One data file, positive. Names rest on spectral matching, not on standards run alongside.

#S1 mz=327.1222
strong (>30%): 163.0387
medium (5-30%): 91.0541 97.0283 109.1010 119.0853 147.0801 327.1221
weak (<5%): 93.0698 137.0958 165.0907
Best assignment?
7-[(E)-3-methyl-4-(4-methyl-5-oxo-2H-furan-2-yl)but-2-enoxy]chromen-2-one, C19H18O5, [M+H]+, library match (level 2). SMILES CC(=CCOc1ccc2ccc(=O)oc2c1)CC1C=C(C)C(=O)O1 No standard was run, so an isomer is possible. (Coumarins and derivatives). RT 6.2 min.

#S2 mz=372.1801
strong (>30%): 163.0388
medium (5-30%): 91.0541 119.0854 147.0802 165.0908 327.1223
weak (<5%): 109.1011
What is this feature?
Ion formula C21H26NO5+; adduct and structure open. Class: Coumarins and derivatives. Confidence 0.98. RT 6.2 min.

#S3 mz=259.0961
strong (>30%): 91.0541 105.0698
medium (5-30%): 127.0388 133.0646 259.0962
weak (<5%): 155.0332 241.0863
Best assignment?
Assigned ions: 241.0863 C15H13O3+, 155.0332 C7H7O4+, 133.0646 C9H9O+, 127.0388 C6H7O3+, 105.0698 C8H9+, 91.0541 C7H7+. Formula C15H14O4, ion [M+H]+. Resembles 2',4',6'-Trihydroxydihydrochalcone (O=C(CCc1ccccc1)c1c(O)cc(O)cc1O) but not peak for peak; possibly an isomer. Belongs to Phenylpropanoids and polyketides > Linear 1,3-diarylpropanoids. RT 6.3 min.

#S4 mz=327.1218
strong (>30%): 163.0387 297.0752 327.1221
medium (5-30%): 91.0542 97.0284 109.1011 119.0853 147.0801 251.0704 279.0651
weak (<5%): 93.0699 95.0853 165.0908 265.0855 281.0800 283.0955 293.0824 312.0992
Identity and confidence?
Ion formula C19H19O5+; adduct and structure open. May be an in-source fragment. Confidence 0.92. RT 6.3 min.

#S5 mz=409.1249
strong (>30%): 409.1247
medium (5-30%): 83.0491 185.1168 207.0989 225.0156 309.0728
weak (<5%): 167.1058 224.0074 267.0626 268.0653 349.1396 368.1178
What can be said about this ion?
[M+Na]+ of [3-hydroxy-3-methyl-1-(7-oxofuro[3,2-g]chromen-9-yl)oxybutan-2-yl] (Z)-2-methylbut-2-enoate (C21H22O7); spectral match. CC=C(C)C(=O)OC(COc1c2occc2cc2ccc(=O)oc12)C(C)(C)O Alternative with the same formula: [3-hydroxy-2-methyl-4-(7-oxofuro[3,2-g]chromen-9-yl)oxybutan-2-yl] (Z)-2-methylbut-2-enoate (CC=C(C)C(=O)OC(C)(C)C(O)COc1c2occc2cc2ccc(=O)oc12). (Phenylpropanoids and polyketides / Coumarins and derivatives). RT 6.4 min.

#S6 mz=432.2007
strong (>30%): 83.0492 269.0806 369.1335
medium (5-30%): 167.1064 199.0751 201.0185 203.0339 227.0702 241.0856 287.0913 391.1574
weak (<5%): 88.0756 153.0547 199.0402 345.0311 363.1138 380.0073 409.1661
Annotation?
C23H30NO7+; most likely C23H26O7 as [M+NH4]+. No structure assigned. Class: Coumarins and derivatives. Confidence 0.99. RT 6.4 min.
Possible structures for C23H26O7 [M+NH4]+ (probability): CC=C(C)C(=O)OC(COc1c2occc2cc2ccc(=O)oc12)C(C)(C)OCC (in silico) (0.17); something else (0.83)

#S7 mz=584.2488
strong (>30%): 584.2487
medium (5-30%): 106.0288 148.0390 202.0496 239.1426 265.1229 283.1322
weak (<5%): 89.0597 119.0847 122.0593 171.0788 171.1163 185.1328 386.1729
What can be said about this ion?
[M+H]+, C31H37NO10, CC(=O)OCC1(C)C(OC(C)=O)CCC2(C)C1CC(OC(C)=O)C1(C)Oc3cc(-c4cccnc4)oc(=O)c3C(O)C21, Pyripyropene A [level 2]. Belongs to Lipids and lipid-like molecules / Steroids and steroid derivatives. RT 6.4 min.

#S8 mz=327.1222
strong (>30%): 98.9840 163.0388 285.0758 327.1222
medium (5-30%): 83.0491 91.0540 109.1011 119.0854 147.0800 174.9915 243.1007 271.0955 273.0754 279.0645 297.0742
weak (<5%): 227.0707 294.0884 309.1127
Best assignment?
Ion formula C19H19O5+; adduct and structure open. May be an in-source fragment. Confidence 0.97. RT 6.4 min.

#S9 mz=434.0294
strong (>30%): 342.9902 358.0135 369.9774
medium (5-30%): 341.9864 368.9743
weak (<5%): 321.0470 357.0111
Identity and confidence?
No confident match or formula. RT 6.5 min.

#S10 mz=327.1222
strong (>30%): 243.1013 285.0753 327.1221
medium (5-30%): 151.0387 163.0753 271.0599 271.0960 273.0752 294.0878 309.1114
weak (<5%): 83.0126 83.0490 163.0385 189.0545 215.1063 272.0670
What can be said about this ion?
C19H18O5, [M+H]+: Unguinol or an isomer (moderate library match). C(C)=C(C)c1cc(O)c(C)c2c1Oc1cc(O)cc(C)c1C(=O)O2. Class: Depsides and depsidones. RT 6.6 min.

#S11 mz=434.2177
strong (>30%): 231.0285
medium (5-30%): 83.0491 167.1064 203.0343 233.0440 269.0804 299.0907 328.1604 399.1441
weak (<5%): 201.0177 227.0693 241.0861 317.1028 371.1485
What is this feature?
C23H32NO7+; most likely C23H28O7 as [M+NH4]+. No structure assigned. Class: Coumarins and derivatives. Confidence 0.96. RT 6.6 min.
Possible structures for C23H28O7 [M+NH4]+ (probability): CCOC(C)(C)C(COc1c2occc2cc2ccc(=O)oc12)OC(=O)CC(C)C (in silico) (0.16); something else (0.84)

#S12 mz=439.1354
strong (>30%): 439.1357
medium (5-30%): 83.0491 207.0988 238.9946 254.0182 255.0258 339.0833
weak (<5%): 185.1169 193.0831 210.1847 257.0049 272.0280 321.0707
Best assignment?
Fragment formulas: 339.0833 C17H16NaO6+, 255.0258 C12H8NaO5+, 207.0988 C10H16NaO3+, 193.0831 C9H14NaO3+, 185.1169 C10H17O3+, 83.0491 C5H7O+. C22H24NaO8+; most likely C22H24O8 as [M+Na]+. No structure assigned. Class: Coumarins and derivatives. Confidence 0.99. RT 6.7 min.
Possible structures for C22H24O8 [M+Na]+ (probability): CC=C(C)C(=O)OC(COc1c2occc2c(OC)c2ccc(=O)oc12)C(C)(C)O (0.27); 7H-Furo[3,2-g][1]benzopyran, 2-butenoic acid deriv., CC=C(C)C(=O)OC(COc1c2ccoc2c(OC)c2oc(=O)ccc12)C(C)(C)O (0.25); something else (0.48)

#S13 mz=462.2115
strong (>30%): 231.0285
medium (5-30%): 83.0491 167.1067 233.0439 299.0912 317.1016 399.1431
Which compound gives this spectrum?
Peaks explained: 399.1431 C22H23O7+, 299.0912 C17H15O5+, 233.0439 C12H9O5+, 231.0285 C12H7O5+, 167.1067 C10H15O2+, 83.0491 C5H7O+. C24H32NO8+; most likely C24H28O8 as [M+NH4]+. No structure assigned. Class: Coumarins and derivatives. Confidence 0.99. RT 6.7 min.
Possible structures for C24H28O8 [M+NH4]+ (probability): CC=C(C)C(=O)OC(COc1c2occc2c(OC)c2ccc(=O)oc12)C(C)(C)OCC (in silico) (0.20); something else (0.80)

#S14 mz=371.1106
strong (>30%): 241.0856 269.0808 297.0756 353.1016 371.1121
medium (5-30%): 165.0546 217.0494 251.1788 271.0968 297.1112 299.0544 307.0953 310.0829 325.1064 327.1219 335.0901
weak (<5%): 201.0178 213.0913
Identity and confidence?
Level 3: C20H18O7 | [M+H]+ | 1-[(Z)-but-2-en-2-yl]-3,9-dihydroxy-4,7-dimethyl-6-oxobenzo[b][1,4]benzodioxepine-2-carboxylic acid or isomer | CC=C(C)c1c2c(c(C)c(O)c1C(=O)O)OC(=O)c1c(C)cc(O)cc1O2. (Phenylpropanoids and polyketides > Depsides and depsidones). RT 6.7 min.

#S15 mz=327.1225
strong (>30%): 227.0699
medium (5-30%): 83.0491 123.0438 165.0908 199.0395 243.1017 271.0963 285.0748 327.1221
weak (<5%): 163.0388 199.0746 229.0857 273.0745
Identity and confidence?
Fragments: 285.0748 C16H13O5+, 227.0699 C14H11O3+, 83.0491 C5H7O+. Ion formula C19H19O5+; adduct and structure open. Class: Coumarins and derivatives. Confidence 1.00. RT 6.7 min.

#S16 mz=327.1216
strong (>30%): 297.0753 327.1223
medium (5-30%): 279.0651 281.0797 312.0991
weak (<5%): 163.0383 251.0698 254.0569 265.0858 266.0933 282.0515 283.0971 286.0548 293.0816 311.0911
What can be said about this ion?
Ion formula C19H19O5+; adduct and structure open. Confidence 0.99. RT 6.9 min.

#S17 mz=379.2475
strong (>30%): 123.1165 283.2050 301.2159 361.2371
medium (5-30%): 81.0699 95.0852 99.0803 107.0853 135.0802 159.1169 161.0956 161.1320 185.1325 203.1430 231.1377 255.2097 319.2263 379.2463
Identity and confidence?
Neutral losses: H2O (water) to 361.2371. Formula C22H34O5, ion [M+H]+. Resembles 5-[5-(acetyloxymethyl)-1,2,4a-trimethyl-7-oxo-3,4,8,8a-tetrahydro-2H-naphthalen-1-yl]-3-methylpentanoic acid (CC(=O)OCC1=CC(=O)CC2C1(C)CCC(C)C2(C)CCC(C)CC(=O)O) but not peak for peak; possibly an isomer. Belongs to Lipids and lipid-like molecules / Prenol lipids. RT 6.9 min.

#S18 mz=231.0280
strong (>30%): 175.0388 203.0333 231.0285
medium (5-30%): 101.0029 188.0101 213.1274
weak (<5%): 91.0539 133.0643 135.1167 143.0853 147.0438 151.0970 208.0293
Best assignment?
Ion formula C12H7O5+; adduct and structure open. Confidence 1.00. RT 6.9 min.

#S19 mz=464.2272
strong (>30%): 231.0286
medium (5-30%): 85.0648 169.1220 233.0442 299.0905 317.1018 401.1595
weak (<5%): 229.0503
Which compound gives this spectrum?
C24H34NO8+; most likely C24H30O8 as [M+NH4]+. No structure assigned. Class: Coumarins and derivatives. Confidence 0.99. RT 6.9 min.
Possible structures for C24H30O8 [M+NH4]+ (probability): CCOC(C)(C)C(COc1c2occc2c(OC)c2ccc(=O)oc12)OC(=O)CC(C)C (in silico) (0.22); something else (0.78)

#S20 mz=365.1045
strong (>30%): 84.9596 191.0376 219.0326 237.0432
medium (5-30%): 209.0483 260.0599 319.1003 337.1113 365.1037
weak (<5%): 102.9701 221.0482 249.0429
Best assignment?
Unknown. RT 7.0 min.

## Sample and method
Instrument: Q Exactive
Study design: A natural product standard mixture of about 300 compounds was analysed by LC-MS/MS with post-column infusion of sodium acetate, ammonium acetate or water as control. The design tests whether adduct ion abundances respond to the infused salt, validating ion identity molecular networking.
Treatment: post-column water (control)
Material: NIH natural product standard mixture
Project: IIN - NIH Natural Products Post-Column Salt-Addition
Tags: NIH Natural Product Library, MS/MS, Salt Adducts, Ion Identity Networking
Repository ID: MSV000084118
